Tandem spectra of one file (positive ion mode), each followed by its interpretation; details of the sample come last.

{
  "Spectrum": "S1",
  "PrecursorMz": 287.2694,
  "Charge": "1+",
  "msms": [[226.217, 100, "C14H28NO+"], [270.243, 14, "C16H32NO2+"], [287.270, 19, "precursor"]]
}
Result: Ion C16H35N2O2+, likely [M+H]+ of C16H34N2O2; structure open. Estimated probability 0.98. RT 8.3 min.

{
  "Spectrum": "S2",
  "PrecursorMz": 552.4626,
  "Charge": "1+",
  "msms": [[81.070, 42, "C6H9+"], [95.086, 46, "C7H11+"], [109.101, 35, "C8H13+"], [121.101, 58, "C9H13+"], [133.101, 23, "C10H13+"], [135.117, 53, "C10H15+"], [201.164, 100, "C15H21+"], [219.175, 64, "C15H23O+"], [236.201, 48, "C15H26NO+"], [254.212, 26, "C15H28NO2+"]]
}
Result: Composition C33H62NO5+; not identified further. Estimated probability 0.99. RT 11.9 min.

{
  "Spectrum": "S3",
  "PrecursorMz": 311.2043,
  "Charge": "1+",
  "msms": [[81.070, 28, "C6H9+"], [93.070, 21, "C7H9+"], [95.086, 33, "C7H11+"], [107.086, 21, "C8H11+"], [109.101, 23, "C8H13+"], [119.086, 20, "C9H11+"], [121.101, 24, "C9H13+"], [133.101, 17, "C10H13+"], [293.193, 20, "C18H29OS+"], [311.204, 100, "precursor"]]
}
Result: Ion formula probably C18H31O2S+. Estimated probability 0.59. RT 9.8 min.

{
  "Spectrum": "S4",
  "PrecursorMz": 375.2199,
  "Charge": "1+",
  "msms": [[81.070, 20, "C6H9+"], [113.042, 25, "C6H9S+"], [125.042, 22, "C7H9S+"], [131.053, 42, "C6H11OS+"], [139.058, 19, "C8H11S+"], [143.053, 19, "C7H11OS+"], [307.173, 25, "C18H27O2S+"], [321.189, 23, "C19H29O2S+"], [339.199, 100, "C19H31O3S+"], [357.210, 84, "C19H33O4S+"]]
}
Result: Ion C19H35O5S+, likely [M+H]+ of C19H34O5S; structure open. Estimated probability 0.90. RT 9.3 min.

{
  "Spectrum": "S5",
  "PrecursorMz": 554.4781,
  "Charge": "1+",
  "msms": [[81.070, 18, "C6H9+"], [83.086, 21, "C6H11+"], [95.086, 29, "C7H11+"], [97.101, 31, "C7H13+"], [109.101, 21, "C8H13+"], [123.117, 15, "C9H15+"], [133.101, 13, "C10H13+"], [189.164, 49, "C14H21+"], [207.175, 36, "C14H23O+"], [242.212, 100, "C14H28NO2+"]]
}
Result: Ion formula probably C33H64NO5+. Estimated probability 0.58. RT 13.0 min.

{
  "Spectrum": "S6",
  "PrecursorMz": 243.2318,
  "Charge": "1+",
  "msms": [[81.070, 8, "C6H9+"], [83.086, 13, "C6H11+"], [85.101, 100, "C6H13+"], [87.081, 41, "C5H11O+"], [95.086, 10, "C7H11+"], [103.075, 26, "C5H11O2+"], [109.101, 7, "C8H13+"], [145.102, 8], [169.102, 7], [173.096, 7]]
}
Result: Composition C15H31O2+; not identified further. Estimated probability 1.00. RT 10.7 min.

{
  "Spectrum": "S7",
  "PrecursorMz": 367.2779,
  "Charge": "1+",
  "msms": [[81.070, 82, "C6H9+"], [83.086, 37, "C6H11+"], [95.086, 100, "C7H11+"], [109.101, 74, "C8H13+"], [119.086, 37, "C9H11+"], [121.101, 44, "C9H13+"], [133.101, 48, "C10H13+"], [245.227, 80, "C18H29+"], [263.237, 82, "C18H31O+"], [280.264, 68, "C18H34NO+"]]
}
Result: C21H39N2OS+ fits the precursor and fragments; [M+H]+ of C21H38N2OS. Structure not assigned. RT 10.3 min.

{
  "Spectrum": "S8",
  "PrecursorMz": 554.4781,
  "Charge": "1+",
  "msms": [[81.070, 19, "C6H9+"], [83.086, 23, "C6H11+"], [95.086, 23, "C7H11+"], [97.101, 27, "C7H13+"], [109.101, 15, "C8H13+"], [121.101, 18, "C9H13+"], [133.101, 14, "C10H13+"], [203.180, 42, "C15H23+"], [221.190, 29, "C15H25O+"], [256.227, 100, "C15H30NO2+"]]
}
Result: Ion formula probably C33H64NO5+. Estimated probability 0.64. RT 12.4 min.

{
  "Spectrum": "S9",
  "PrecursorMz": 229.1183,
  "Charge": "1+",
  "msms": [[84.045, 70, "C4H6NO+"], [86.097, 17, "C5H12N+"], [115.095, 8], [116.071, 30, "C5H10NO2+"], [118.086, 53, "C5H12NO2+"], [130.086, 13], [138.091, 12, "C8H12NO+"], [155.118, 9, "C8H15N2O+"], [183.113, 100, "C9H15N2O2+"], [229.120, 8, "precursor"]]
}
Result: Tentative: Pyroglutamylvaline (C10H16N2O4, [M+H]+), CC(C)C(NC(=O)C1CCC(=O)N1)C(=O)O, or a close isomer. Belongs to Organic acids and derivatives / Carboxylic acids and derivatives. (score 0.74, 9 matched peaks). RT 2.5 min.

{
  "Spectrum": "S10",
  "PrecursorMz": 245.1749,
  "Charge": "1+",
  "msms": [[93.070, 17, "C7H9+"], [97.065, 17, "C6H9O+"], [107.086, 20, "C8H11+"], [121.101, 16, "C9H13+"], [135.117, 100, "C10H15+"], [145.101, 17, "C11H13+"], [153.127, 69, "C10H17O+"], [163.112, 29, "C11H15O+"], [227.143, 25], [231.159, 79, "C12H23O4+"]]
}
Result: Ion C13H25O4+, likely [M+H]+ of C13H24O4; structure open. Estimated probability 0.97. RT 10.3 min.
Structure candidates for C13H24O4 [M+H]+, most likely first: 0.14 Dimethyl undecanedioate, COC(=O)CCCCCCCCCC(=O)OC; 0.04 12-methoxy-12-oxododecanoic acid, COC(=O)CCCCCCCCCCC(=O)O; 0.82 none of these

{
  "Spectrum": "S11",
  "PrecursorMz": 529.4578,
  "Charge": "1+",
  "msms": [[95.086, 5, "C7H11+"], [109.101, 28, "C8H13+"], [119.086, 4, "C9H11+"], [155.107, 36, "C9H15O2+"], [172.133, 100, "C9H18NO2+"], [173.117, 40, "C9H17O3+"], [228.196, 8, "C13H26NO2+"]]
}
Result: Composition C30H61N2O5+; not identified further. This ion alone may not settle the call. Estimated probability 0.91. RT 11.5 min.

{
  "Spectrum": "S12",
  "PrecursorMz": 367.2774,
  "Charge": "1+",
  "msms": [[81.070, 85, "C6H9+"], [83.086, 46, "C6H11+"], [95.086, 100, "C7H11+"], [97.101, 36, "C7H13+"], [109.101, 70, "C8H13+"], [121.101, 39, "C9H13+"], [133.101, 41, "C10H13+"], [245.227, 92, "C18H29+"], [263.237, 97, "C18H31O+"], [280.264, 95, "C18H34NO+"]]
}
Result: Formula C21H38N2OS ([M+H]+), rings plus double bonds: 4. No structure assigned. RT 10.6 min.

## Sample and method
Source given for the study: environmental samples
Mass spectrometer: Q Exactive
Preparation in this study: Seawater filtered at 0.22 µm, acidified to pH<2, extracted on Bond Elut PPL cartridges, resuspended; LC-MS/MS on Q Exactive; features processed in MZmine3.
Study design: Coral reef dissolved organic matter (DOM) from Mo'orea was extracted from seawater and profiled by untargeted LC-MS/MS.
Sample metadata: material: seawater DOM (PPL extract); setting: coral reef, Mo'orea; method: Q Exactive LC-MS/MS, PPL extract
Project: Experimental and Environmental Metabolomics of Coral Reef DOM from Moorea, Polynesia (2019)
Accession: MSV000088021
